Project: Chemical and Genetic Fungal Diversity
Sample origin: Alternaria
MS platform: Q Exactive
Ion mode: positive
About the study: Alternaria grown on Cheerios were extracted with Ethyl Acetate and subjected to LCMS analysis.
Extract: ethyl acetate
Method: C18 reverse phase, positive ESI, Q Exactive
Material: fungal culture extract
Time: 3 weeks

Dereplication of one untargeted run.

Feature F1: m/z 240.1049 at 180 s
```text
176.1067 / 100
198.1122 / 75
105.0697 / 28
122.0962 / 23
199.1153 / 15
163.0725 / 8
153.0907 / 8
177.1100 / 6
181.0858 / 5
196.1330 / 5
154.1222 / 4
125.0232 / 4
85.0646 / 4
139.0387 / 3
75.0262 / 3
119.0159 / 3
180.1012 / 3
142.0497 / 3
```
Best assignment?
Likely formula C12H17NO2S ([M+H]+, ion C12H18NO2S+). Estimated probability 0.96.
Assigned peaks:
- 105.0697: C8H9+
- 122.0962: C8H12N+
- 153.0907: C9H13O2+
- 176.1067: C11H14NO+
- 196.1330: C11H18NO2+
Structure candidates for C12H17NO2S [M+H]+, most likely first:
- C[S+]([O-])CCC(=O)NCCc1ccccc1 (in silico) (19%)
- other (81%)

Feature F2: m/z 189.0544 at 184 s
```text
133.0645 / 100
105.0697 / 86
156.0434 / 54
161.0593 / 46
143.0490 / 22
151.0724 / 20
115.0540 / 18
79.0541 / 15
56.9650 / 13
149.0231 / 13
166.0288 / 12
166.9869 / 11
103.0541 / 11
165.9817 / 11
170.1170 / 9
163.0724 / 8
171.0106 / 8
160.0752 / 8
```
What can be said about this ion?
Composition C11H9O3+; not identified further. Estimated probability 1.00.
Assigned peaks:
- 103.0541: C8H7+
- 105.0697: C8H9+
- 115.0540: C9H7+
- 133.0645: C9H9O+
- 143.0490: C10H7O+
- 149.0231: C8H5O3+
- 161.0593: C10H9O2+

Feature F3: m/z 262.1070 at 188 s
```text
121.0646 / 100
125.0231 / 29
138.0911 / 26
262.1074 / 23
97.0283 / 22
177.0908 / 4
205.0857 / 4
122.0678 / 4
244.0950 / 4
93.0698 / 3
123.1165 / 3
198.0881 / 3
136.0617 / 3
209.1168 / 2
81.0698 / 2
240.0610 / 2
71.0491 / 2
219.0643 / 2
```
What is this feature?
Likely formula C14H15NO4 ([M+H]+, ion C14H16NO4+). Estimated probability 0.94.
Assigned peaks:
- 97.0283: C5H5O2+
- 121.0646: C8H9O+
- 125.0231: C6H5O3+
- 138.0911: C8H12NO+
- 177.0908: C11H13O2+
- 205.0857: C12H13O3+
- 262.1074: C14H16NO4+ precursor
Structure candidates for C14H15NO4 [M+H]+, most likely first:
- O=C(O)C=CC=CC(=O)NCCc1ccc(O)cc1 (in silico) (11%)
- other (89%)

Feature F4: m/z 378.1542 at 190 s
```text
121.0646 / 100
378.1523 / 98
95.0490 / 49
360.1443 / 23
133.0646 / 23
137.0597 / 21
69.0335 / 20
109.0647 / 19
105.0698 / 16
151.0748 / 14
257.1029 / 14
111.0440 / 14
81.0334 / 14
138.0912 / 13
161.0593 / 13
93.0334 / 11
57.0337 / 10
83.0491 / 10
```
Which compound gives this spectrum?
Tentative composition C19H24NO7+. Estimated probability 0.85.
Assigned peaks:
- 57.0337: C3H5O+
- 69.0335: C4H5O+
- 81.0334: C5H5O+
- 83.0491: C5H7O+
- 93.0334: C6H5O+
- 95.0490: C6H7O+
- 105.0698: C8H9+
- 109.0647: C7H9O+
- 111.0440: C6H7O2+
- 121.0646: C8H9O+
- 133.0646: C9H9O+
- 137.0597: C8H9O2+
- 138.0912: C8H12NO+
- 151.0748: C9H11O2+
- 161.0593: C10H9O2+
- 360.1443: C19H22NO6+
- 378.1523: C19H24NO7+ precursor

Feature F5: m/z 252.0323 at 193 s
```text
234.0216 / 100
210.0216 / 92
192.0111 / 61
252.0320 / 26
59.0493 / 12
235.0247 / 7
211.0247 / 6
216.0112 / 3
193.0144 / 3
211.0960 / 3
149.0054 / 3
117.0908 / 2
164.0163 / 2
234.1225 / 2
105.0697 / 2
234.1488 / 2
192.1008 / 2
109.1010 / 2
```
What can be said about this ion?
Likely formula C11H9NO4S ([M+H]+, ion C11H10NO4S+). Estimated probability 0.99.
Assigned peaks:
- 192.0111: C9H6NO2S+
- 210.0216: C9H8NO3S+
- 234.0216: C11H8NO3S+
- 252.0320: C11H10NO4S+ precursor

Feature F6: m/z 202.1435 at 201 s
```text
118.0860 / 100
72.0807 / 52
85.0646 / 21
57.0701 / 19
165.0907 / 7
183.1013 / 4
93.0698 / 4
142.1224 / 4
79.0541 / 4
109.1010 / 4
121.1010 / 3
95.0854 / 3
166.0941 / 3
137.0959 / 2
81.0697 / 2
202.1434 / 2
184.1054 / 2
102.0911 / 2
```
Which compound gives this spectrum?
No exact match. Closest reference: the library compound, CCCCCCCCC(=O)NC(CCC)C(=O)O ([M+H]+ 258.2064), shifted by -56.0626 (-C4H8). Formula C10H19NO3, [M+H]+. The formula is firmer than the structure.
Assigned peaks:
- 57.0701: C4H9+
- 72.0807: C4H10N+
- 81.0697: C6H9+
- 85.0646: C5H9O+
- 93.0698: C7H9+
- 95.0854: C7H11+
- 109.1010: C8H13+
- 118.0860: C5H12NO2+
- 121.1010: C9H13+
- 202.1434: C10H20NO3+ precursor

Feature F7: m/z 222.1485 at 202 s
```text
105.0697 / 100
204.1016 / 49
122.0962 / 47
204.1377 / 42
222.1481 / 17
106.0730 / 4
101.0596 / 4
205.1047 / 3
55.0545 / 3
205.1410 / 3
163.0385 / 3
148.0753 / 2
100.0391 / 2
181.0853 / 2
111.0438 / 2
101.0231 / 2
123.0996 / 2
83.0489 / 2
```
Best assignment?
Composition C13H20NO2+; not identified further. Estimated probability 1.00.
Assigned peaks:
- 101.0596: C5H9O2+
- 105.0697: C8H9+
- 122.0962: C8H12N+
- 204.1377: C13H18NO+
- 222.1481: C13H20NO2+ precursor

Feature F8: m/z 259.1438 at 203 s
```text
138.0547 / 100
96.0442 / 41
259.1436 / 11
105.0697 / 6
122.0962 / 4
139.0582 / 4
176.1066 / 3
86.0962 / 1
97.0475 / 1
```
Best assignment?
Likely formula C15H18N2O2 ([M+H]+, ion C15H19N2O2+). Estimated probability 0.91.
Assigned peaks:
- 96.0442: C5H6NO+
- 105.0697: C8H9+
- 122.0962: C8H12N+
- 138.0547: C7H8NO2+
- 259.1436: C15H19N2O2+ precursor

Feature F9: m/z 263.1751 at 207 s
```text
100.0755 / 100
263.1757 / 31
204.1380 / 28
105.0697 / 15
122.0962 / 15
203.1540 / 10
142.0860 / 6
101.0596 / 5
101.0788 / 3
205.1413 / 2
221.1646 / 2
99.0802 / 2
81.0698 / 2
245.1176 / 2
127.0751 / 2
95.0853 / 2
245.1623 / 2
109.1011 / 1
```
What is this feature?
Composition C15H23N2O2+; not identified further. Estimated probability 0.98.
Assigned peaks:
- 100.0755: C5H10NO+
- 101.0596: C5H9O2+
- 105.0697: C8H9+
- 122.0962: C8H12N+
- 142.0860: C7H12NO2+
- 203.1540: C13H19N2+
- 204.1380: C13H18NO+
- 263.1757: C15H23N2O2+ precursor

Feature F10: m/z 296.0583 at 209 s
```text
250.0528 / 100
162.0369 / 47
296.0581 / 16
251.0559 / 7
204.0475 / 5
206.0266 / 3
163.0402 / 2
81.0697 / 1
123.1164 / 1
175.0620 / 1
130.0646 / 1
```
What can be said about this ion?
Likely formula C13H13NO5S ([M+H]+, ion C13H14NO5S+). Estimated probability 0.90.
Assigned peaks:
- 162.0369: C9H8NS+
- 204.0475: C11H10NOS+
- 250.0528: C12H12NO3S+
- 296.0581: C13H14NO5S+ precursor
Structure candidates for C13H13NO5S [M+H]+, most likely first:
- O=C(O)Cc1c(SCC(O)C(=O)O)[nH]c2ccccc12 (in silico) (15%)
- other (85%)

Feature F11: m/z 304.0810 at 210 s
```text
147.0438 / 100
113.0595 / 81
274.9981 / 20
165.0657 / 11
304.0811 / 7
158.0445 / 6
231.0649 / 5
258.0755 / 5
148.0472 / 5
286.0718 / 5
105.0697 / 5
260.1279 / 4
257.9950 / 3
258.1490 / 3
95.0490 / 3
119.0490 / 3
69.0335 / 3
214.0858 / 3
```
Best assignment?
Composition C15H14NO6+; not identified further. Estimated probability 0.98.
Assigned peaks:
- 105.0697: C8H9+
- 113.0595: C6H9O2+
- 147.0438: C9H7O2+
- 158.0445: C6H8NO4+
- 231.0649: C13H11O4+
- 258.0755: C14H12NO4+
- 304.0811: C15H14NO6+ precursor

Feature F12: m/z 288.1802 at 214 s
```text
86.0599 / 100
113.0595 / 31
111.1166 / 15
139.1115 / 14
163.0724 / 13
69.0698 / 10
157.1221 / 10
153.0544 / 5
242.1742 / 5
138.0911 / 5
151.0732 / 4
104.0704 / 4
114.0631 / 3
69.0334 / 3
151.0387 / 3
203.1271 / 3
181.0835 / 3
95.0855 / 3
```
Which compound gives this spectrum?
Likely formula C14H25NO5 ([M+H]+, ion C14H26NO5+). Likely class: Carboxylic acids and derivatives. Estimated probability 0.96.
Assigned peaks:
- 69.0698: C5H9+
- 86.0599: C4H8NO+
- 111.1166: C8H15+
- 113.0595: C6H9O2+
- 138.0911: C8H12NO+
- 139.1115: C9H15O+
- 153.0544: C8H9O3+
- 157.1221: C9H17O2+
- 242.1742: C13H24NO3+

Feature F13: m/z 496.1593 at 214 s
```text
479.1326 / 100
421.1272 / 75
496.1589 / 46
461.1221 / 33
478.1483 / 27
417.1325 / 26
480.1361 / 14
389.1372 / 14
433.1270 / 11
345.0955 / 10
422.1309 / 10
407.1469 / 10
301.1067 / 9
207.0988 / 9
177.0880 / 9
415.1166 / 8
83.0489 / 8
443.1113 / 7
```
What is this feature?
Composition C26H26NO9+; not identified further. Estimated probability 0.93.
Assigned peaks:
- 83.0489: C5H7O+
- 301.1067: C17H17O5+
- 345.0955: C18H17O7+
- 389.1372: C24H21O5+
- 407.1469: C24H23O6+
- 415.1166: C25H19O6+
- 417.1325: C25H21O6+
- 421.1272: C24H21O7+
- 433.1270: C25H21O7+
- 443.1113: C26H19O7+
- 461.1221: C26H21O8+
- 478.1483: C26H24NO8+
- 479.1326: C26H23O9+
- 496.1589: C26H26NO9+ precursor

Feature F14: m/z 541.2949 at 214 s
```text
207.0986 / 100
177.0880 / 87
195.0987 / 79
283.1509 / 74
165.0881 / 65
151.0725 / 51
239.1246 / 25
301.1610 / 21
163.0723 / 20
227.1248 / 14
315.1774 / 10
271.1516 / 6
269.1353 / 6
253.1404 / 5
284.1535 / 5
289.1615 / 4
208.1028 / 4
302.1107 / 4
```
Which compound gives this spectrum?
Not annotated.

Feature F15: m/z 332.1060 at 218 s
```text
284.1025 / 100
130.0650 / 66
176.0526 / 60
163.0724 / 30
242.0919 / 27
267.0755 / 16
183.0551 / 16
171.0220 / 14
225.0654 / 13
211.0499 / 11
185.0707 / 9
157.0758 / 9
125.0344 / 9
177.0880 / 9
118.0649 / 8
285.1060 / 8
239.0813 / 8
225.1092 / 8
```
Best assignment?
Likely formula C16H17N3O3S ([M+H]+, ion C16H18N3O3S+). Likely class: Indoles and derivatives. Estimated probability 0.98.
Assigned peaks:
- 118.0649: C8H8N+
- 125.0344: C5H5N2O2+
- 130.0650: C9H8N+
- 157.0758: C10H9N2+
- 176.0526: C10H10NS+
- 183.0551: C11H7N2O+
- 185.0707: C11H9N2O+
- 211.0499: C12H7N2O2+
- 225.0654: C13H9N2O2+
- 239.0813: C14H11N2O2+
- 242.0919: C13H12N3O2+
- 267.0755: C15H11N2O3+
- 284.1025: C15H14N3O3+
Structure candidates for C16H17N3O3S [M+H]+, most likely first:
- CSC1(Cc2c[nH]c3ccccc23)NC(=O)C(C(C)=O)NC1=O (in silico) (11%)
- CSC1(CO)C(=O)NC(=Cc2c[nH]c3ccccc23)C(=O)N1C (5%)
- other (84%)

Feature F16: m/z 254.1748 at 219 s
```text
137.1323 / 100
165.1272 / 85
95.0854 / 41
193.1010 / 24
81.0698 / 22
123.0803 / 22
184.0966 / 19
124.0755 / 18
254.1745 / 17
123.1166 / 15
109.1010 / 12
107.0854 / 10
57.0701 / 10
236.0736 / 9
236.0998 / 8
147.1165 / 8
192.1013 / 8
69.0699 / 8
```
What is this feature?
Composition C14H24NO3+; not identified further. Estimated probability 1.00.
Assigned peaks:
- 57.0701: C4H9+
- 69.0699: C5H9+
- 81.0698: C6H9+
- 95.0854: C7H11+
- 107.0854: C8H11+
- 109.1010: C8H13+
- 123.0803: C8H11O+
- 123.1166: C9H15+
- 124.0755: C7H10NO+
- 137.1323: C10H17+
- 147.1165: C11H15+
- 165.1272: C11H17O+
- 184.0966: C9H14NO3+
- 192.1013: C11H14NO2+
- 254.1745: C14H24NO3+ precursor

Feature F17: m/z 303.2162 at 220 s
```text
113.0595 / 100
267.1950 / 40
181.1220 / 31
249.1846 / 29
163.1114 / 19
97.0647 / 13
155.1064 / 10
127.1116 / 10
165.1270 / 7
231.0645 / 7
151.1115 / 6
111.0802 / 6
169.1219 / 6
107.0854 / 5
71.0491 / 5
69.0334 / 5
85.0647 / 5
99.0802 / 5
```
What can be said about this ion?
Composition C16H31O5+; not identified further. Estimated probability 0.93.
Assigned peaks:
- 69.0334: C4H5O+
- 71.0491: C4H7O+
- 85.0647: C5H9O+
- 97.0647: C6H9O+
- 99.0802: C6H11O+
- 107.0854: C8H11+
- 111.0802: C7H11O+
- 113.0595: C6H9O2+
- 127.1116: C8H15O+
- 151.1115: C10H15O+
- 155.1064: C9H15O2+
- 163.1114: C11H15O+
- 165.1270: C11H17O+
- 169.1219: C10H17O2+
- 249.1846: C16H25O2+
- 267.1950: C16H27O3+

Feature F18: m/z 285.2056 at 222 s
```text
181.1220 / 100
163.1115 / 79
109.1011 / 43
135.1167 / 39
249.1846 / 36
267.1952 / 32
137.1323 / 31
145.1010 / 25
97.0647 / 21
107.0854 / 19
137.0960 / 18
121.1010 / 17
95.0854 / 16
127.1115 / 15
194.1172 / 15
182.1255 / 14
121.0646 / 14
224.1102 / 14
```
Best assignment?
Composition C16H29O4+; not identified further. Estimated probability 0.93.
Assigned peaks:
- 95.0854: C7H11+
- 97.0647: C6H9O+
- 107.0854: C8H11+
- 109.1011: C8H13+
- 121.0646: C8H9O+
- 121.1010: C9H13+
- 127.1115: C8H15O+
- 135.1167: C10H15+
- 137.0960: C9H13O+
- 137.1323: C10H17+
- 145.1010: C11H13+
- 181.1220: C11H17O2+
- 249.1846: C16H25O2+
- 267.1952: C16H27O3+

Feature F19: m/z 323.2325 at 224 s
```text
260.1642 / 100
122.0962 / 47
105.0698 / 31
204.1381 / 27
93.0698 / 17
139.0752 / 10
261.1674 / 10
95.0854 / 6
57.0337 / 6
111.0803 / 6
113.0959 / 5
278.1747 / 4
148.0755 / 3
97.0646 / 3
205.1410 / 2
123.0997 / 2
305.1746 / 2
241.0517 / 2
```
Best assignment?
Likely formula C18H27NO3 ([M+NH4]+, ion C18H31N2O3+). Estimated probability 0.98.
Assigned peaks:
- 57.0337: C3H5O+
- 93.0698: C7H9+
- 95.0854: C7H11+
- 105.0698: C8H9+
- 111.0803: C7H11O+
- 113.0959: C7H13O+
- 122.0962: C8H12N+
- 139.0752: C8H11O2+
- 204.1381: C13H18NO+
- 260.1642: C16H22NO2+
- 278.1747: C16H24NO3+

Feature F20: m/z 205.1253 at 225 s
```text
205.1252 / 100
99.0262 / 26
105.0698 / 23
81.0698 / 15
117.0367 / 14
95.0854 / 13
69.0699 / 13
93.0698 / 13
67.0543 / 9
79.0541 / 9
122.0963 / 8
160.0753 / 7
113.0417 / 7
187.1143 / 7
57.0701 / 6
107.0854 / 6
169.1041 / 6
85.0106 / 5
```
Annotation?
Best formula C10H20O2S as [M+H]+; not identified further.
Assigned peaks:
- 57.0701: C4H9+
- 67.0543: C5H7+
- 69.0699: C5H9+
- 79.0541: C6H7+
- 81.0698: C6H9+
- 85.0106: C4H5S+
- 93.0698: C7H9+
- 95.0854: C7H11+
- 99.0262: C5H7S+
- 105.0698: C8H9+
- 107.0854: C8H11+
- 117.0367: C5H9OS+
- 169.1041: C10H17S+
- 187.1143: C10H19OS+
- 205.1252: C10H21O2S+ precursor
